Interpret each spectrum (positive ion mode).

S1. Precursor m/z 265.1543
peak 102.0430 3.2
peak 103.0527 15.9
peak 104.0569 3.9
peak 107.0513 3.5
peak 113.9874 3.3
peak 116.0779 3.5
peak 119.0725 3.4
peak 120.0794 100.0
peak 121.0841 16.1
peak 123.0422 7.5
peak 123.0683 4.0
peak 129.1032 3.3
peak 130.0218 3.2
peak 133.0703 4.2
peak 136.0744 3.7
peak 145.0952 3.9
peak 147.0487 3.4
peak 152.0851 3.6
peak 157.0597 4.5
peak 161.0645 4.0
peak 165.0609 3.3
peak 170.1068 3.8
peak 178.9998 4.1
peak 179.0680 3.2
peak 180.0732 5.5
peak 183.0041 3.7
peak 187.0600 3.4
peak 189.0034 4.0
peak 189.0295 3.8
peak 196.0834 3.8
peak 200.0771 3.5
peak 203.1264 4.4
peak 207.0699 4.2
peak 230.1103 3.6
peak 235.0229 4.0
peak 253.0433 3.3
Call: Likely formula C14H20N2O3 ([M+H]+, ion C14H21N2O3+). Likely class: Carboxylic acids and derivatives. Retention 106 s.
Ranked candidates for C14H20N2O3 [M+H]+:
Phenylalanylvaline, CC(C)C(NC(=O)C(N)Cc1ccccc1)C(=O)O 22%
not listed 78%
Annotated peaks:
m/z 157.0597 C6H9N2O3+
m/z 120.0794 C8H10N+

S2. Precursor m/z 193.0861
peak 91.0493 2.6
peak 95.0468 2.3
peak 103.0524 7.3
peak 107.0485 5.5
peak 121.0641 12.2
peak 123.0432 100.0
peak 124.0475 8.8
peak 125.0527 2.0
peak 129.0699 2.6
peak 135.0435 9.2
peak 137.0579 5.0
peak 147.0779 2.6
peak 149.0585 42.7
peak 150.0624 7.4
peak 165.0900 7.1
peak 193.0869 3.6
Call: The ion is C11H13O3+. Retention 221 s.
Annotated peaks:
m/z 193.0869 precursor
m/z 165.0900 C10H13O2+
m/z 149.0585 C9H9O2+
m/z 135.0435 C8H7O2+
m/z 123.0432 C7H7O2+
m/z 121.0641 C8H9O+
m/z 107.0485 C7H7O+

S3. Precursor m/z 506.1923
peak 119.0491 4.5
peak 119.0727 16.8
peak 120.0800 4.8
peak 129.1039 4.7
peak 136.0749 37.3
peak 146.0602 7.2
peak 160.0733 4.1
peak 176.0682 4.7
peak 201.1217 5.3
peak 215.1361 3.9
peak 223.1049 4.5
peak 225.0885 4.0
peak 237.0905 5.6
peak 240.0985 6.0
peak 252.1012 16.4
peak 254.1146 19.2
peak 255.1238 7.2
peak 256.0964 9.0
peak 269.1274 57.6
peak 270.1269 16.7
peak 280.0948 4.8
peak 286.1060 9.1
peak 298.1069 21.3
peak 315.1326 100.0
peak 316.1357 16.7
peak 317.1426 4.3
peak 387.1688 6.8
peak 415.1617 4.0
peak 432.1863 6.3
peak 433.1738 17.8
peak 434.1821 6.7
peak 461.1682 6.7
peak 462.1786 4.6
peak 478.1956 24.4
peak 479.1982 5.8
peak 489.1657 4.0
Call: Likely formula C27H27N3O7 ([M+H]+, ion C27H28N3O7+). Likely class: Carboxylic acids and derivatives. Retention 186 s.
Ranked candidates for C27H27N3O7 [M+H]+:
NC1Cc2ccc(O)c(c2)Oc2ccc(cc2)CC(C(=O)O)NC(=O)C(Cc2ccc(O)cc2)NC1=O (in silico) 14%
NC1Cc2ccc(cc2)Oc2cc(ccc2O)CC(C(=O)O)N=C(O)C(Cc2ccc(O)cc2)N=C1O (in silico) 3%
not listed 83%
Annotated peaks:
m/z 489.1657 C27H25N2O7+
m/z 478.1956 C26H28N3O6+
m/z 461.1682 C26H25N2O6+
m/z 433.1738 C25H25N2O5+
m/z 387.1688 C24H23N2O3+
m/z 315.1326 C17H19N2O4+
m/z 298.1069 C17H16NO4+
m/z 286.1060 C16H16NO4+
m/z 280.0948 C17H14NO3+
m/z 270.1269 C20H16N+
m/z 269.1274 C16H17N2O2+
m/z 256.0964 C15H14NO3+
m/z 254.1146 C13H18O5+•
m/z 252.1012 C16H14NO2+
m/z 237.0905 C16H13O2+
m/z 201.1217 C9H17N2O3+
m/z 146.0602 C9H8NO+
m/z 136.0749 C8H10NO+
m/z 120.0800 C8H10N+
m/z 119.0727 C8H9N+•
m/z 119.0491 C8H7O+

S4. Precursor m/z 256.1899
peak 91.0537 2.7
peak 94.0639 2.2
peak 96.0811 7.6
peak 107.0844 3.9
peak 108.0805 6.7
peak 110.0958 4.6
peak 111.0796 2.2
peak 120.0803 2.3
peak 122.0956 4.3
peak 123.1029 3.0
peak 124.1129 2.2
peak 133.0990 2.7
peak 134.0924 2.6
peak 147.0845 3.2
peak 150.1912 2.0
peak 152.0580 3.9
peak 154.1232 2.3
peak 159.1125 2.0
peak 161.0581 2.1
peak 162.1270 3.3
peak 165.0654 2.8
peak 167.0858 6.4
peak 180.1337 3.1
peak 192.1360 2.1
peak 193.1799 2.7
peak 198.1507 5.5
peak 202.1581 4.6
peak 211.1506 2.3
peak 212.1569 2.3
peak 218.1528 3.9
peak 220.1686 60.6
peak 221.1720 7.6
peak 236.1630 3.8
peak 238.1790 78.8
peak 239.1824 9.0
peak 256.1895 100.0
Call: Likely formula C14H25NO3 ([M+H]+, ion C14H26NO3+). Retention 156 s.
Annotated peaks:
m/z 256.1895 precursor
m/z 238.1790 C14H24NO2+
m/z 220.1686 C14H22NO+
m/z 202.1581 C14H20N+
m/z 162.1270 C11H16N+
m/z 122.0956 C8H12N+
m/z 110.0958 C7H12N+
m/z 108.0805 C7H10N+
m/z 107.0844 C8H11+
m/z 96.0811 C6H10N+

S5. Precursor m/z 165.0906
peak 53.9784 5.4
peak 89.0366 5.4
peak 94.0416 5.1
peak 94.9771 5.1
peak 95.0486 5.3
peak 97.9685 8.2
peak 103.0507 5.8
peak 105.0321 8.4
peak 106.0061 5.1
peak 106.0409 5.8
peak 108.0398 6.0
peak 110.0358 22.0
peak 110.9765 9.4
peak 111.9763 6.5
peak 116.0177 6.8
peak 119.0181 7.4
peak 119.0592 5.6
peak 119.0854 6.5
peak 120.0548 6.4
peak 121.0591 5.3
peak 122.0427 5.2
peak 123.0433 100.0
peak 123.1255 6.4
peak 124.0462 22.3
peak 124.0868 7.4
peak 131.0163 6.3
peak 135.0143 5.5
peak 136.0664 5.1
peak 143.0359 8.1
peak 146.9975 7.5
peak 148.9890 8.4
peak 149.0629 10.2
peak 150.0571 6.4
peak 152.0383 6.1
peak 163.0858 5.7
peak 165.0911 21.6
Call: The ion is C10H13O2+. May be an in-source fragment. Retention 221 s.
Annotated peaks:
m/z 123.0433 C7H7O2+
m/z 119.0854 C9H11+
m/z 110.0358 C6H6O2+•
m/z 105.0321 C7H5O+
m/z 95.0486 C6H7O+

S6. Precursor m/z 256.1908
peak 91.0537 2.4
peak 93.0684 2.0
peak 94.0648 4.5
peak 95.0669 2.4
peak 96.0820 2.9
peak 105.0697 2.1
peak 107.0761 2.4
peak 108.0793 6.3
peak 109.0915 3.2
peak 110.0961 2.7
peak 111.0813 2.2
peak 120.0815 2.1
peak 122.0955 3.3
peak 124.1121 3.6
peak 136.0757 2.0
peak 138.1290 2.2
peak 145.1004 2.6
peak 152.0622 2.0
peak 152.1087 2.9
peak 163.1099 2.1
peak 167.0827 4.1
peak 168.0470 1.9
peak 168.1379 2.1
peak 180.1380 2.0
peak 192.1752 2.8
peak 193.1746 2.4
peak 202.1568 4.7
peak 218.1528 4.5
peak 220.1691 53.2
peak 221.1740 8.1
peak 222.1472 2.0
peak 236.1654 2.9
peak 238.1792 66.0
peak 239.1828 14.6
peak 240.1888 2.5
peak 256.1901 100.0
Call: Likely formula C14H25NO3 ([M+H]+, ion C14H26NO3+). Retention 157 s.
Annotated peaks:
m/z 256.1901 precursor
m/z 238.1792 C14H24NO2+
m/z 220.1691 C14H22NO+
m/z 124.1121 C8H14N+
m/z 122.0955 C8H12N+
m/z 110.0961 C7H12N+
m/z 94.0648 C6H8N+

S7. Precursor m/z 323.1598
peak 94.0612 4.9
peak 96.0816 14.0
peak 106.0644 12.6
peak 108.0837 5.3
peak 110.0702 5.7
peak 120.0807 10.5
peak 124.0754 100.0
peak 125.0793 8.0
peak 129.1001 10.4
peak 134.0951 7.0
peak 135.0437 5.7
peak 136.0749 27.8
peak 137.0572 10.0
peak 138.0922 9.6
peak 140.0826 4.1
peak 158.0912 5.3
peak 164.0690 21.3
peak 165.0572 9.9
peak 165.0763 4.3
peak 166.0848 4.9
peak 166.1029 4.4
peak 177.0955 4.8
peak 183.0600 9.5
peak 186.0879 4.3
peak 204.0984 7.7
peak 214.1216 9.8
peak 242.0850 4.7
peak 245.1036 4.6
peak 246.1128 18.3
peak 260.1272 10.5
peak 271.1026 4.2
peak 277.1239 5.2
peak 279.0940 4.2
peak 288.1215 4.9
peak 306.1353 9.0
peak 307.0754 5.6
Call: The ion is C16H23N2O5+. Retention 189 s.
Annotated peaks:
m/z 288.1215 C16H18NO4+
m/z 260.1272 C15H18NO3+
m/z 214.1216 C14H16NO+
m/z 166.0848 C9H12NO2+
m/z 164.0690 C9H10NO2+
m/z 136.0749 C8H10NO+
m/z 135.0437 C8H7O2+
m/z 134.0951 C9H12N+
m/z 124.0754 C7H10NO+
m/z 120.0807 C8H10N+
m/z 106.0644 C7H8N+

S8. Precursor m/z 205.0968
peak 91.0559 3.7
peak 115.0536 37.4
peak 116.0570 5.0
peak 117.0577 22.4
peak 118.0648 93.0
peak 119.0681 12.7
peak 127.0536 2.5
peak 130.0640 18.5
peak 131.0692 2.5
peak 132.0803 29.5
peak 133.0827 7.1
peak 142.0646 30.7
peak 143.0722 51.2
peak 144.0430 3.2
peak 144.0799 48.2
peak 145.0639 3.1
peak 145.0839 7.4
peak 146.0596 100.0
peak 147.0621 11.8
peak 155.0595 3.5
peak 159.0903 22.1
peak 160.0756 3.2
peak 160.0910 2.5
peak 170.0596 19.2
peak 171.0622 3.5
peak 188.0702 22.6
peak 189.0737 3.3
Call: [M+H]+, C11H12N2O2, NC(Cc1c[nH]c2ccccc12)C(=O)O, Tryptophan [level 2]. Belongs to Organoheterocyclic compounds / Indoles and derivatives. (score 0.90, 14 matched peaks). Retention 53 s.
Annotated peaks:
m/z 188.0702 C11H10NO2+
m/z 170.0596 C11H8NO+
m/z 159.0903 C10H11N2+ tryptophan immonium
m/z 146.0596 C9H8NO+
m/z 144.0799 C10H10N+
m/z 143.0722 C10H9N+•
m/z 142.0646 C10H8N+
m/z 132.0803 C9H10N+ (piece *Cc1c[nH]c2ccccc12)
m/z 130.0640 C9H8N+ indolylmethyl (quinolinium)
m/z 127.0536 C10H7+
m/z 118.0648 C8H8N+ (piece *c1c[nH]c2ccccc12)
m/z 117.0577 C8H7N+•
m/z 115.0536 C9H7+

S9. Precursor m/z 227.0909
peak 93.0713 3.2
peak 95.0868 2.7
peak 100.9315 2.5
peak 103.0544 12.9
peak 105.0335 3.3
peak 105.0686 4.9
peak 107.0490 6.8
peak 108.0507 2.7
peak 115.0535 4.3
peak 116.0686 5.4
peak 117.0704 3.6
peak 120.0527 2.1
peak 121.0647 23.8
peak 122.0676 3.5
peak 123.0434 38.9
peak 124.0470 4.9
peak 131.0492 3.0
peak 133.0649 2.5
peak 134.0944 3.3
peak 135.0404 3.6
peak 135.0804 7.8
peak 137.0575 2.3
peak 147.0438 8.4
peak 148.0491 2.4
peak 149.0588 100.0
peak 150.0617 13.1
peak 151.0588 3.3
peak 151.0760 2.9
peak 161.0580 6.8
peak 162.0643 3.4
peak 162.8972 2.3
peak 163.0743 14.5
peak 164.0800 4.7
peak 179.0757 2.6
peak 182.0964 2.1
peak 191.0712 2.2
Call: The ion is C11H15O5+. Retention 85 s.
Ranked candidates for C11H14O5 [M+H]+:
Genipin, COC(=O)C1=COC(O)C2C(CO)=CCC12 6%
chaetoglocin B, CC=C(CO)c1oc(=O)cc(OC)c1CO 4%
COC(=O)C12C=COC(O)C1C(CO)=CC2 4%
not listed 86%
Annotated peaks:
m/z 163.0743 C10H11O2+
m/z 161.0580 C10H9O2+
m/z 149.0588 C9H9O2+
m/z 147.0438 C9H7O2+
m/z 135.0804 C9H11O+
m/z 123.0434 C7H7O2+
m/z 121.0647 C8H9O+
m/z 115.0535 C9H7+
m/z 107.0490 C7H7O+
m/z 105.0686 C8H9+
m/z 103.0544 C8H7+

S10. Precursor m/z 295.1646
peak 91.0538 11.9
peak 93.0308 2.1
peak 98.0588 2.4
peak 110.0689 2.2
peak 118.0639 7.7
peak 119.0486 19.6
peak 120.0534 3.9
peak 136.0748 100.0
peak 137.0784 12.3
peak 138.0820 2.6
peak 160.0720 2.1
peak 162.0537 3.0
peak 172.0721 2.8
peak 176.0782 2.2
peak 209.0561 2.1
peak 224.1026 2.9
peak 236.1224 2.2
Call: C15H22N2O4, [M+H]+: H-Tyr-Leu-OH or an isomer (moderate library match). CC(C)CC(NC(=O)C(N)Cc1ccc(O)cc1)C(=O)O Alternative with the same formula: H-Tyr-Ile-OH (CCC(C)C(NC(=O)C(N)Cc1ccc(O)cc1)C(=O)O). Belongs to Organic acids and derivatives > Carboxylic acids and derivatives. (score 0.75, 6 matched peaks). Retention 141 s.
Annotated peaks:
m/z 136.0748 C8H10NO+
m/z 119.0486 C8H7O+
m/z 91.0538 C7H7+

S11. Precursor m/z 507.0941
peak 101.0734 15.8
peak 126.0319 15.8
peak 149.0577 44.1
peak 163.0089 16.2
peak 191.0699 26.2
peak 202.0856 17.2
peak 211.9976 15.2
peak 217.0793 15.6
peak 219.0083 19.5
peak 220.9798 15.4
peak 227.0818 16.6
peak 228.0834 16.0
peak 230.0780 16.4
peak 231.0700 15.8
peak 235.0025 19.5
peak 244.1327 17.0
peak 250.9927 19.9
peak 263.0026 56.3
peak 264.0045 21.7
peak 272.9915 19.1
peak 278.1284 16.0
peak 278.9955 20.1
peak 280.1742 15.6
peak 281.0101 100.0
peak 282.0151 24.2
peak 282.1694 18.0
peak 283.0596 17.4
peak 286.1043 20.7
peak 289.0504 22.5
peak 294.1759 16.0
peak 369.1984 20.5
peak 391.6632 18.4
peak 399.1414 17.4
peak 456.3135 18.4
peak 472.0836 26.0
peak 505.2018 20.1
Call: Unassigned. Retention 89 s.

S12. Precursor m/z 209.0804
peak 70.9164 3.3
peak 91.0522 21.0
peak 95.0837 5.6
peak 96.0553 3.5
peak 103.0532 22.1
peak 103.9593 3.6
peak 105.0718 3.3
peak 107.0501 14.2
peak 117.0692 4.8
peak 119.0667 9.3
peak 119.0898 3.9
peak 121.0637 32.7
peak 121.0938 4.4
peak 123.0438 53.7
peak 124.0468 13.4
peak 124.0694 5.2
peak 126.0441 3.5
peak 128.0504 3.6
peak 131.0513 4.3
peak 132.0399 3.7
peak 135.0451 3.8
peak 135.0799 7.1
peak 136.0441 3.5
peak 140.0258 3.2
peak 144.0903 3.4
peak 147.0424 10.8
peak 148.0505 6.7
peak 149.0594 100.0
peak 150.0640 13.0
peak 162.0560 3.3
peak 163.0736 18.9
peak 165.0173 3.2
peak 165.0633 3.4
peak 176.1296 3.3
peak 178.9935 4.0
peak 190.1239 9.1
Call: The ion is C11H13O4+. Retention 72 s.
Annotated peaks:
m/z 163.0736 C10H11O2+
m/z 149.0594 C9H9O2+
m/z 135.0799 C9H11O+
m/z 123.0438 C7H7O2+
m/z 121.0637 C8H9O+
m/z 117.0692 C9H9+
m/z 103.0532 C8H7+

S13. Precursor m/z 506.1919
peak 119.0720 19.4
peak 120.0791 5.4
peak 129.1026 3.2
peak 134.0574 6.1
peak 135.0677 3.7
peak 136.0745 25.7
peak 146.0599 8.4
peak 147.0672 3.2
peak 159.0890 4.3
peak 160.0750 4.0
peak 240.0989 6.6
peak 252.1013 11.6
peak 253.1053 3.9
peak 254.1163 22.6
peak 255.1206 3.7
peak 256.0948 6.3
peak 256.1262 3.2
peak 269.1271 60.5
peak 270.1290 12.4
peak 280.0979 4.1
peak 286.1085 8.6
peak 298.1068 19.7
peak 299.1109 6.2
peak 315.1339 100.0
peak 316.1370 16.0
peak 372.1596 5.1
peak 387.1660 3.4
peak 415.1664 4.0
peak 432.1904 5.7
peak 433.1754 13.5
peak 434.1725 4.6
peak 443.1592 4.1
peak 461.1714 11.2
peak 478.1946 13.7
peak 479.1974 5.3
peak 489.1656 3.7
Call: Likely formula C27H27N3O7 ([M+H]+, ion C27H28N3O7+). Likely class: Carboxylic acids and derivatives. Retention 186 s.
Ranked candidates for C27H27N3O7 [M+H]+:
NC1Cc2ccc(O)c(c2)Oc2ccc(cc2)CC(C(=O)O)NC(=O)C(Cc2ccc(O)cc2)NC1=O (in silico) 14%
NC1Cc2ccc(cc2)Oc2cc(ccc2O)CC(C(=O)O)N=C(O)C(Cc2ccc(O)cc2)N=C1O (in silico) 3%
not listed 83%
Annotated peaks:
m/z 478.1946 C26H28N3O6+
m/z 443.1592 C26H23N2O5+
m/z 433.1754 C25H25N2O5+
m/z 432.1904 C25H26N3O4+
m/z 315.1339 C17H19N2O4+
m/z 298.1068 C17H16NO4+
m/z 269.1271 C16H17N2O2+
m/z 256.0948 C15H14NO3+
m/z 254.1163 C16H16NO2+
m/z 252.1013 C16H14NO2+
m/z 160.0750 C10H10NO+
m/z 146.0599 C9H8NO+
m/z 136.0745 C8H10NO+
m/z 119.0720 C8H9N+•

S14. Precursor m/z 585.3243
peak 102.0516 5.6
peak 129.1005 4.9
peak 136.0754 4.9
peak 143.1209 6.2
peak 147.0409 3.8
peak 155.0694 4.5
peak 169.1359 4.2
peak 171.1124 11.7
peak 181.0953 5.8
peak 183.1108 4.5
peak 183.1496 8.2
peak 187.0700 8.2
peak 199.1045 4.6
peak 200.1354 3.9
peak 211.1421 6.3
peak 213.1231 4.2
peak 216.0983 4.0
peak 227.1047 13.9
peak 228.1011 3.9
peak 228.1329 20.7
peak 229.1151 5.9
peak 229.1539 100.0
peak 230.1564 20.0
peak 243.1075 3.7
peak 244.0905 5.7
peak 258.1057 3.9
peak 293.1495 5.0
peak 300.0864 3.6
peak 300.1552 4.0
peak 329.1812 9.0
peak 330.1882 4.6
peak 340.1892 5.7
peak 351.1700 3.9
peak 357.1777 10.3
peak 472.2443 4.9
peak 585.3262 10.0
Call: Likely formula C26H44N6O9 ([M+H]+, ion C26H45N6O9+). Likely class: Polypeptides. Retention 205 s.
Annotated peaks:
m/z 585.3262 precursor
m/z 472.2443 C25H34N3O6+
m/z 357.1777 C17H27NO7+•
m/z 329.1812 C14H25N4O5+
m/z 229.1539 C11H21N2O3+
m/z 228.1329 C10H18N3O3+
m/z 227.1047 C15H15O2+
m/z 213.1231 C10H17N2O3+
m/z 187.0700 C7H11N2O4+
m/z 171.1124 C8H15N2O2+
m/z 155.0694 C8H11O3+
m/z 136.0754 C8H10NO+

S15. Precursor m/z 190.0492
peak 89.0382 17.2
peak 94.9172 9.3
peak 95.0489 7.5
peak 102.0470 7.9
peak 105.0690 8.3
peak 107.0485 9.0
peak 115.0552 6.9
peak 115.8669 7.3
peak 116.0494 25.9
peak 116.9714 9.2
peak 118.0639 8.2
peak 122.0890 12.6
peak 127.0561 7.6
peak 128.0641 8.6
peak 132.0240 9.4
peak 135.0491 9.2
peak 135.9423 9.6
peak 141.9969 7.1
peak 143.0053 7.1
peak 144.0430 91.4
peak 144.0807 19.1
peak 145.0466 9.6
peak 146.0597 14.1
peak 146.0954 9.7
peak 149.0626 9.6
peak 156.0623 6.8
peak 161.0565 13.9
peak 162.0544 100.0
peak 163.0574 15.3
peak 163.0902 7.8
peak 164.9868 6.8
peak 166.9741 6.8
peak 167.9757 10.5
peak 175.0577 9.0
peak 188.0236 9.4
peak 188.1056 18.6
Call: The ion is C10H8NO3+. Retention 107 s.
Ranked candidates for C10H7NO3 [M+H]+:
Kynurenic acid, O=C(O)c1cc(=O)c2ccccc2[nH]1 28%
1-oxo-1,2-dihydroisoquinoline-3-carboxylic acid, O=C(O)c1cc2ccccc2c(O)n1 4%
not listed 68%
Annotated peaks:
m/z 162.0544 C9H8NO2+
m/z 146.0597 C9H8NO+
m/z 144.0430 C9H6NO+
m/z 118.0639 C8H8N+
m/z 116.0494 C8H6N+
m/z 107.0485 C7H7O+
m/z 89.0382 C7H5+

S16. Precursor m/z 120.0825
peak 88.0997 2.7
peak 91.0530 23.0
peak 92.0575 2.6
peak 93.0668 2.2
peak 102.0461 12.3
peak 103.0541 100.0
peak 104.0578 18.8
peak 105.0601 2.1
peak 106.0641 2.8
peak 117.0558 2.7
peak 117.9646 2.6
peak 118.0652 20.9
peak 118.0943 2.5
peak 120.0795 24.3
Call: The ion is C8H10N+. Retention 32 s.
Annotated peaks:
m/z 120.0795 precursor
m/z 103.0541 C8H7+
m/z 102.0461 C8H6+•
m/z 91.0530 C7H7+

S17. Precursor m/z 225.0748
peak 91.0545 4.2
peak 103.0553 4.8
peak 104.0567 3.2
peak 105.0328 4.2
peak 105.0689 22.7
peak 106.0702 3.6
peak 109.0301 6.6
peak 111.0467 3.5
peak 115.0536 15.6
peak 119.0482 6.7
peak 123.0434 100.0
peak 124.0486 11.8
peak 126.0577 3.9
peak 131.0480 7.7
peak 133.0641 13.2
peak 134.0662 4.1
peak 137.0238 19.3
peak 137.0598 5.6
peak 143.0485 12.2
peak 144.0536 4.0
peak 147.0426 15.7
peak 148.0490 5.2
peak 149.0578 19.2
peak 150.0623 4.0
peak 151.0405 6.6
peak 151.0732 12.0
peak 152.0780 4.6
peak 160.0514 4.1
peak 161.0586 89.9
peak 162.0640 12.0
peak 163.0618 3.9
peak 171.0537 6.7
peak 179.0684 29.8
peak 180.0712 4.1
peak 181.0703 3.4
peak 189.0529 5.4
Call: Likely formula C11H12O5 ([M+H]+, ion C11H13O5+). Retention 109 s.
Annotated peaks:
m/z 189.0529 C11H9O3+
m/z 161.0586 C10H9O2+
m/z 147.0426 C9H7O2+
m/z 143.0485 C10H7O+
m/z 137.0598 C8H9O2+
m/z 133.0641 C9H9O+
m/z 131.0480 C9H7O+
m/z 123.0434 C7H7O2+
m/z 119.0482 C8H7O+
m/z 115.0536 C9H7+
m/z 105.0689 C8H9+
m/z 105.0328 C7H5O+
m/z 91.0545 C7H7+

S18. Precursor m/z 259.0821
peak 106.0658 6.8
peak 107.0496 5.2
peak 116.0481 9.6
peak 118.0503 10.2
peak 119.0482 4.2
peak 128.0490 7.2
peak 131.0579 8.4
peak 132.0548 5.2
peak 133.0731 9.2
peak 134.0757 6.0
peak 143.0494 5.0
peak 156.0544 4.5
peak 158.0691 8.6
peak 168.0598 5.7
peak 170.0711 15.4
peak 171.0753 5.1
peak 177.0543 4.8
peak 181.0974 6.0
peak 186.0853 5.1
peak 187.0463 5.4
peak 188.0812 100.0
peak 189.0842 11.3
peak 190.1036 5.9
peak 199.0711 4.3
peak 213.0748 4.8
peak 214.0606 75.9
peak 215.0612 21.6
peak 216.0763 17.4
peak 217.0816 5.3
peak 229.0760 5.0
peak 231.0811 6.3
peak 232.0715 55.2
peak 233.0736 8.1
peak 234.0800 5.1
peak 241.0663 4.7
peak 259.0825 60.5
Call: Likely formula C12H10N4O3 ([M+H]+, ion C12H11N4O3+). Likely class: Pteridines and derivatives. Retention 180 s.
Ranked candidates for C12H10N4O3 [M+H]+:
11-hydroxylumichrome, Cc1cc2nc3[nH]c(=O)[nH]c(=O)c3nc2cc1CO 30%
8-(hydroxymethyl)-7-methyl-1H-benzo[g]pteridine-2,4-dione, Cc1cc2nc3c(=O)[nH]c(=O)nc-3[nH]c2cc1CO (in silico) 6%
not listed 64%
Annotated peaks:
m/z 259.0825 precursor
m/z 232.0715 C11H10N3O3+
m/z 216.0763 C11H10N3O2+
m/z 214.0606 C11H8N3O2+
m/z 188.0812 C10H10N3O+
m/z 177.0543 C10H9O3+
m/z 170.0711 C10H8N3+
m/z 156.0544 C9H6N3+
m/z 143.0494 C10H7O+
m/z 132.0548 C7H6N3+
m/z 128.0490 C9H6N+
m/z 119.0482 C8H7O+
m/z 116.0481 C8H6N+
m/z 107.0496 C7H7O+

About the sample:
The study covers: Homo sapiens, Rattus norvegicus
MS platform: maXis
Preparation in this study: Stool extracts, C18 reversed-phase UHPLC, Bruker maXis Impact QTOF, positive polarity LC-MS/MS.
Run details: method: C18 RP-UHPLC, positive mode, Bruker maXis Impact; material: stool
Dataset: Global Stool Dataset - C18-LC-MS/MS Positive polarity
Keywords: Stool
Accession: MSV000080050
